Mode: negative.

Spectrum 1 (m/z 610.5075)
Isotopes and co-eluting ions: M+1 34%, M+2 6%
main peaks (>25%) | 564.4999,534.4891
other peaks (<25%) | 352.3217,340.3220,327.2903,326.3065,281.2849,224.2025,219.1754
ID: Ion formula C36H68NO6-; adduct and structure open. (p = 0.91). Observed at 11.3 min. Collision energy 30.
Peaks:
564.4999 C35H66NO4- (loss of CH2O2)
534.4891 C34H64NO3- (loss of C2H4O3)
352.3217 C22H42NO2-
340.3220 C21H42NO2-
327.2903 C20H39O3-
326.3065 C20H40NO2-
281.2849 C19H37O-
224.2025 C14H26NO-
219.1754 C15H23O-

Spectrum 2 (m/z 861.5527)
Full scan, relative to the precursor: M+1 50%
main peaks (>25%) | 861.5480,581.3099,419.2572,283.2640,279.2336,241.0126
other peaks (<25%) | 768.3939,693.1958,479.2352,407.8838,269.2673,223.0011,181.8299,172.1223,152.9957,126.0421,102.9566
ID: Lipid: PI 18:0_18:2 (C45H83O13P, [M-H]-). Chain lengths come from the fragments; sn-positions and double-bond positions are open. Observed at 11.3 min. Collision energy 30.
Peaks:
861.5480 C45H82O13P- precursor
581.3099 C27H50O11P-
283.2640 C18H35O2-
279.2336 C18H31O2-
241.0126 C6H10O8P-
223.0011 C6H8O7P-
152.9957 C3H6O5P-

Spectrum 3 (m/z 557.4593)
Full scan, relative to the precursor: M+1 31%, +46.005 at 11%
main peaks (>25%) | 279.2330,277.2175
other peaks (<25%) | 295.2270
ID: Ion formula C36H61O4-; adduct and structure open. Likely class: Fatty Acyls. (p = 1.00). Observed at 11.3 min. Collision energy 30.
Peaks:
295.2270 C18H31O3-
279.2330 C18H31O2-
277.2175 C18H29O2-

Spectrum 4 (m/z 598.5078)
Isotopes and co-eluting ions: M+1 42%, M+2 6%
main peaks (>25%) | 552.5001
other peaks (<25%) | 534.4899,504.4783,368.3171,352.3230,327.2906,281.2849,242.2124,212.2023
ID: Ion formula C35H68NO6-; adduct and structure open. (p = 0.98). Observed at 11.3 min. Collision energy 30.
Peaks:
552.5001 C34H66NO4- (loss of CH2O2)
534.4899 C34H64NO3- (loss of CH2O2 + H2O)
504.4783 C33H62NO2- (loss of C2H6O4)
368.3171 C22H42NO3-
352.3230 C22H42NO2-
327.2906 C20H39O3-
281.2849 C19H37O-
242.2124 C14H28NO2-
212.2023 C13H26NO-

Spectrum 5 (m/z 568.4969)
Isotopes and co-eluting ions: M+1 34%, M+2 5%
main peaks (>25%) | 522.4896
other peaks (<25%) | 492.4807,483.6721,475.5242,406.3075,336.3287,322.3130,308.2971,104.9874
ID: Ion formula C34H66NO5-; adduct and structure open. Likely class: Sphingolipids. (p = 0.99). Observed at 11.3 min. Collision energy 30.
Peaks:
522.4896 C33H64NO3- (loss of CH2O2)
492.4807 C32H62NO2- (loss of C2H4O3)
336.3287 C22H42NO-
322.3130 C21H40NO-
308.2971 C20H38NO-

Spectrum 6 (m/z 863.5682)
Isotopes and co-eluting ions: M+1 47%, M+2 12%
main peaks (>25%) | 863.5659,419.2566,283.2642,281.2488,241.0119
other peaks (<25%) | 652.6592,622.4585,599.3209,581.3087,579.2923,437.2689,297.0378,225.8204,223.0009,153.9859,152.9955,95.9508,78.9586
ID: PI 18:0_18:1, C45H85O13P, [M-H]-; phosphatidylinositol by its class-specific fragments. Observed at 11.3 min. Collision energy 30.
Peaks:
863.5659 C45H84O13P- precursor
599.3209 C27H52O12P-
581.3087 C27H50O11P-
579.2923 C27H48O11P-
297.0378 C9H14O9P-
283.2642 C18H35O2-
281.2488 C18H33O2-
241.0119 C6H10O8P-
223.0009 C6H8O7P-
152.9955 C3H6O5P-
78.9586 O3P-

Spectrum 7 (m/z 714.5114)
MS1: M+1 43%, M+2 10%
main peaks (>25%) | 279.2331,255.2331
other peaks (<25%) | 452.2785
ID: phosphatidylethanolamine; PE 16:0_18:2; C39H74NO8P; [M-H]-. Observed at 11.3 min. Collision energy 30.
Peaks:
279.2331 C18H31O2-
255.2331 C16H31O2-

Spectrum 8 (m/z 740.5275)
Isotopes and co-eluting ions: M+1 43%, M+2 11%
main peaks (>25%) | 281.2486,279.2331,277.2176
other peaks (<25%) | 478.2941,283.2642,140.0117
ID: PE 18:1_18:2, C41H76NO8P, [M-H]-; phosphatidylethanolamine by its class-specific fragments. Observed at 11.3 min. Collision energy 30.
Peaks:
283.2642 C18H35O2-
281.2486 C18H33O2-
279.2331 C18H31O2-
277.2176 C18H29O2-

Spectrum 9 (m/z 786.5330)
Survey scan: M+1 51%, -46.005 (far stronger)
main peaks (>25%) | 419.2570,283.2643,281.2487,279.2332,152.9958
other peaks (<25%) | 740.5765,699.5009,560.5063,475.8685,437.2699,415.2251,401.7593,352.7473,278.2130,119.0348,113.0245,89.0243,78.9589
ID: Level 3: PS 36:2 | C42H78NO10P | [M-H]-. Observed at 11.4 min. Collision energy 30.
Peaks:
560.5063 C36H66NO3-
283.2643 C18H35O2-
281.2487 C18H33O2-
279.2332 C18H31O2-
278.2130 C17H28NO2-
152.9958 C3H6O5P-
119.0348 C4H7O4-
113.0245 C5H5O3-
89.0243 C3H5O3-
78.9589 O3P-

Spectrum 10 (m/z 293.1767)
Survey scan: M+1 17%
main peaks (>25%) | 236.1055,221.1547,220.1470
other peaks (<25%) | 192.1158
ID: Likely formula C17H26O4 ([M-H]-, ion C17H25O4-). (p = 0.98). Observed at 11.4 min. Collision energy 30.
Candidates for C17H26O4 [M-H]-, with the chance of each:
CC(C)(C)C1=CC(O)(CCC(=O)O)C=C(C(C)(C)C)C1=O 0.36
CCOC(=O)C1=CC(O)(C(C)(C)C)C(=O)C(C(C)(C)C)=C1 0.04
(3,5-ditert-butyl-4-hydroxyphenyl) 3-hydroxypropanoate, CC(C)(C)c1cc(OC(=O)CCO)cc(C(C)(C)C)c1O 0.04
other 0.56
Peaks:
236.1055 C13H16O4-•
221.1547 C14H21O2- (loss of C3H4O2)
220.1470 C14H20O2-•

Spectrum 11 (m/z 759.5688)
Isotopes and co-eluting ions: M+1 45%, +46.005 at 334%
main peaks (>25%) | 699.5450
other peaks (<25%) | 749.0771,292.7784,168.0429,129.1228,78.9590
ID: SM 35:2;O2, C40H79N2O6P, [M+HCOO]-; sphingomyelin by its class-specific fragments. Observed at 11.4 min. Collision energy 30.
Peaks:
699.5450 C39H76N2O6P- (loss of C2H4O2)
168.0429 C4H11NO4P-
78.9590 O3P-

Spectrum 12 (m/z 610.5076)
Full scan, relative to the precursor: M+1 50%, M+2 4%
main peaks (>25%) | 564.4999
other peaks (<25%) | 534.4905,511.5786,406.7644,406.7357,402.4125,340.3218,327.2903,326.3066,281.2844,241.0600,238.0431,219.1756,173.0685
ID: Ion formula C36H68NO6-; adduct and structure open. (p = 0.91). Observed at 11.4 min. Collision energy 30.
Peaks:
564.4999 C35H66NO4- (loss of CH2O2)
534.4905 C34H64NO3- (loss of C2H4O3)
402.4125 C28H52N-
340.3218 C21H42NO2-
327.2903 C20H39O3-
326.3066 C20H40NO2-
281.2844 C19H37O-
219.1756 C15H23O-

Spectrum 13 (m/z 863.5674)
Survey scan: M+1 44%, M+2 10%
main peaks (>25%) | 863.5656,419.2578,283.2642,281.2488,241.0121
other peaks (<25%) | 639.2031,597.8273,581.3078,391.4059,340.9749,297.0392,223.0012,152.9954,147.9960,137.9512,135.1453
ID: Head-group and chain ions give phosphatidylinositol: PI 18:0_18:1, C45H85O13P, [M-H]-. Observed at 11.4 min. Collision energy 30.
Peaks:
863.5656 C45H84O13P- precursor
581.3078 C27H50O11P-
283.2642 C18H35O2-
281.2488 C18H33O2-
241.0121 C6H10O8P-
223.0012 C6H8O7P-
152.9954 C3H6O5P-

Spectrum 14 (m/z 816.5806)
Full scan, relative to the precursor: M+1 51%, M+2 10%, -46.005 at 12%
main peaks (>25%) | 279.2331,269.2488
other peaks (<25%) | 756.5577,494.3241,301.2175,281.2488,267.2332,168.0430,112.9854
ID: Lipid: PC 17:0_18:2 (C43H82NO8P, [M+HCOO]-). Chain lengths come from the fragments; sn-positions and double-bond positions are open. Observed at 11.4 min. Collision energy 30.
Peaks:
756.5577 C42H79NO8P- (loss of C2H4O2)
494.3241 C24H49NO7P-
301.2175 C20H29O2-
281.2488 C18H33O2-
279.2331 C18H31O2-
269.2488 C17H33O2-
267.2332 C17H31O2-

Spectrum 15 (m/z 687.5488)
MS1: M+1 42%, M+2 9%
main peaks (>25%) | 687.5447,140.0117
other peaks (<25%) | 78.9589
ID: [M-H]- of PE-Cer 36:1;O2, C38H77N2O6P. (p = 0.95). Observed at 11.4 min. Collision energy 30.
Peaks:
687.5447 C38H76N2O6P- precursor
140.0117 C2H7NO4P-
78.9589 O3P-

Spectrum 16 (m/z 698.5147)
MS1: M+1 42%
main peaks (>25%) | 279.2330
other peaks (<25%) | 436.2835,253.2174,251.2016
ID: Likely formula C39H74NO7P ([M-H]-, ion C39H73NO7P-). Likely class: Glycerophospholipids. (p = 0.97). Observed at 11.4 min. Collision energy 30.
Peaks:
436.2835 C21H43NO6P-
279.2330 C18H31O2-
251.2016 C16H27O2-

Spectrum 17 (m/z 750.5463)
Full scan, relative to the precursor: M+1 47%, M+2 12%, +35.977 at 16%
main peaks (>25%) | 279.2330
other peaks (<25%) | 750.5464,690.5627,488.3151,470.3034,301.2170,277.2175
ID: Best ion formula, uncertain: C43H77NO7P-. This ion alone may not settle the call. (p = 0.58). Observed at 11.5 min. Collision energy 30.
Peaks:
750.5464 C43H77NO7P- precursor
488.3151 C25H47NO6P-
301.2170 C20H29O2-
279.2330 C18H31O2-
277.2175 C18H29O2-

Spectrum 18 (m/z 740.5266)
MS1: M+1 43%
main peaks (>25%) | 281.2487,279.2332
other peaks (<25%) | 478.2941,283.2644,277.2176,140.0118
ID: Fragments are those of a phosphatidylethanolamine. Mass fits PE 18:1_18:2, C41H76NO8P, as [M-H]-. Double-bond positions are not determined. Observed at 11.5 min. Collision energy 30.
Peaks:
283.2644 C18H35O2-
281.2487 C18H33O2-
279.2332 C18H31O2-
277.2176 C18H29O2-

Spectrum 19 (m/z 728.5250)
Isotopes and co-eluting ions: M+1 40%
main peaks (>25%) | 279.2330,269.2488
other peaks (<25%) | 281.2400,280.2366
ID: [M-H]- of PE 17:0_18:2, C40H76NO8P (rule-based lipid annotation). Chain lengths come from the fragments; sn-positions and double-bond positions are open. Observed at 11.5 min. Collision energy 30.
Peaks:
279.2330 C18H31O2-
269.2488 C17H33O2-

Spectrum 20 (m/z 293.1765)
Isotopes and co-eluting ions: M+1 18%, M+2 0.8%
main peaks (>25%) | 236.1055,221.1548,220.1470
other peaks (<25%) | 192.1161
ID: Likely formula C17H26O4 ([M-H]-, ion C17H25O4-). (p = 0.98). Observed at 11.5 min. Collision energy 30.
Candidates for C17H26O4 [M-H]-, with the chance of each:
CC(C)(C)C1=CC(O)(CCC(=O)O)C=C(C(C)(C)C)C1=O 0.36
CCOC(=O)C1=CC(O)(C(C)(C)C)C(=O)C(C(C)(C)C)=C1 0.04
(3,5-ditert-butyl-4-hydroxyphenyl) 3-hydroxypropanoate, CC(C)(C)c1cc(OC(=O)CCO)cc(C(C)(C)C)c1O 0.04
other 0.56
Peaks:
236.1055 C13H16O4-•
221.1548 C14H21O2- (loss of C3H4O2)
220.1470 C14H20O2-•

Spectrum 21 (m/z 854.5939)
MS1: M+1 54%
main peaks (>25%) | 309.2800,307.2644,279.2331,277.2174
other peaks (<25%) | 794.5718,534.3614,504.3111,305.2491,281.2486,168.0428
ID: Level 3: PC 38:4 | C46H84NO8P | [M+HCOO]-. Observed at 11.5 min. Collision energy 30.
Peaks:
794.5718 C45H81NO8P- (loss of C2H4O2)
504.3111 C25H47NO7P-
309.2800 C20H37O2-
307.2644 C20H35O2-
305.2491 C20H33O2-
281.2486 C18H33O2-
279.2331 C18H31O2-
277.2174 C18H29O2-
168.0428 C4H11NO4P-

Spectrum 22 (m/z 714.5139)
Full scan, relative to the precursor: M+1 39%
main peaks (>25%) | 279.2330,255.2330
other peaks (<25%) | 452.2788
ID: Likely formula C39H74NO8P ([M-H]-, ion C39H73NO8P-). Likely class: Glycerophospholipids. (p = 0.99). Observed at 11.5 min. Collision energy 30.
Peaks:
452.2788 C21H43NO7P-
279.2330 C18H31O2-
255.2330 C16H31O2-

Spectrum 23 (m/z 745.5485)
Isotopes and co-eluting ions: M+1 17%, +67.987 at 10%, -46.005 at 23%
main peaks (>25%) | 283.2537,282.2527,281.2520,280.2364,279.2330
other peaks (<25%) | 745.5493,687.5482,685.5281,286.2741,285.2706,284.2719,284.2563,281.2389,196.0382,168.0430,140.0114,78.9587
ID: Level 3: SM 34:2;O2 | C39H77N2O6P | [M+HCOO]-. Observed at 11.5 min. Collision energy 30.
Peaks:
745.5493 C40H78N2O8P- precursor
685.5281 C38H74N2O6P- (loss of C2H4O2)
279.2330 C18H31O2-
196.0382 C5H11NO5P-
168.0430 C4H11NO4P-
140.0114 C2H7NO4P-

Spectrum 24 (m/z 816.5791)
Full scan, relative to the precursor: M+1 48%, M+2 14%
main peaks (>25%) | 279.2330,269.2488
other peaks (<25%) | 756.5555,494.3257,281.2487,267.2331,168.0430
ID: [M+HCOO]- of PC 17:0_18:2, C43H82NO8P (rule-based lipid annotation). Observed at 11.6 min. Collision energy 30.
Peaks:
756.5555 C42H79NO8P- (loss of C2H4O2)
494.3257 C24H49NO7P-
281.2487 C18H33O2-
279.2330 C18H31O2-
269.2488 C17H33O2-
267.2331 C17H31O2-

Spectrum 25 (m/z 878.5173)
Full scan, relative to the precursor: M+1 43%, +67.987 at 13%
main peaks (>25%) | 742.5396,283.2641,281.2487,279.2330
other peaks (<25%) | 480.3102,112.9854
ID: Unassigned. Observed at 11.6 min. Collision energy 30.

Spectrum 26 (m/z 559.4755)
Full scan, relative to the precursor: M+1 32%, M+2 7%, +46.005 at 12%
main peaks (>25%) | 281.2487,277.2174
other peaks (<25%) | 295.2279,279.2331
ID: Ion formula C36H63O4-; adduct and structure open. Likely class: Fatty Acyls. (p = 1.00). Observed at 11.6 min. Collision energy 30.
Peaks:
295.2279 C18H31O3-
281.2487 C18H33O2-
279.2331 C18H31O2-
277.2174 C18H29O2-

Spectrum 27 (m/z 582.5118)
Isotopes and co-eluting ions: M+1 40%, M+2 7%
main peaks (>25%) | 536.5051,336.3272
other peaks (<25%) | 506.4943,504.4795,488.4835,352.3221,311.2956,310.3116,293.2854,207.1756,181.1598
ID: Ion formula C35H68NO5-; adduct and structure open. Likely class: Sphingolipids. (p = 0.99). Observed at 11.6 min. Collision energy 30.
Peaks:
536.5051 C34H66NO3- (loss of CH2O2)
506.4943 C33H64NO2- (loss of C2H4O3)
504.4795 C33H62NO2- (loss of C2H6O3)
488.4835 C33H62NO- (loss of C2H6O4)
352.3221 C22H42NO2-
336.3272 C22H42NO-
311.2956 C20H39O2-
310.3116 C20H40NO-
293.2854 C20H37O-
207.1756 C14H23O-
181.1598 C12H21O-

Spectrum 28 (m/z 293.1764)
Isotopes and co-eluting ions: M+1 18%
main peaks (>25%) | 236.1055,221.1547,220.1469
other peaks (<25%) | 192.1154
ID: Likely formula C17H26O4 ([M-H]-, ion C17H25O4-). (p = 0.98). Observed at 11.6 min. Collision energy 30.
Candidates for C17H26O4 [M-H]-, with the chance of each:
CC(C)(C)C1=CC(O)(CCC(=O)O)C=C(C(C)(C)C)C1=O 0.36
CCOC(=O)C1=CC(O)(C(C)(C)C)C(=O)C(C(C)(C)C)=C1 0.04
(3,5-ditert-butyl-4-hydroxyphenyl) 3-hydroxypropanoate, CC(C)(C)c1cc(OC(=O)CCO)cc(C(C)(C)C)c1O 0.04
other 0.56
Peaks:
236.1055 C13H16O4-•
221.1547 C14H21O2- (loss of C3H4O2)
220.1469 C14H20O2-•

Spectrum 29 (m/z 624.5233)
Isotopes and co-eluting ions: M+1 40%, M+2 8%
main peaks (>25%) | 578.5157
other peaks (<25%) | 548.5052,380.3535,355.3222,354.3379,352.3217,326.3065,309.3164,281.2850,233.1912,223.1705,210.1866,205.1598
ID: Ion formula C37H70NO6-; adduct and structure open. Likely class: Fatty Acyls. (p = 0.94). Observed at 11.6 min. Collision energy 30.
Peaks:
578.5157 C36H68NO4- (loss of CH2O2)
548.5052 C35H66NO3- (loss of C2H4O3)
380.3535 C24H46NO2-
355.3222 C22H43O3-
354.3379 C22H44NO2-
326.3065 C20H40NO2-
309.3164 C21H41O-
233.1912 C16H25O-
210.1866 C13H24NO-
205.1598 C14H21O-

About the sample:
Species: Helicoverpa armigera
Mass spectrometer: Thermo Fusion Tribrid Orbitrap
Sample metadata: treatment: artificial diet with rCanPI-7 protease inhibitor; medium: artificial diet; method: negative mode; material: whole larvae; time: late response (48 h); sample source: Late
Project: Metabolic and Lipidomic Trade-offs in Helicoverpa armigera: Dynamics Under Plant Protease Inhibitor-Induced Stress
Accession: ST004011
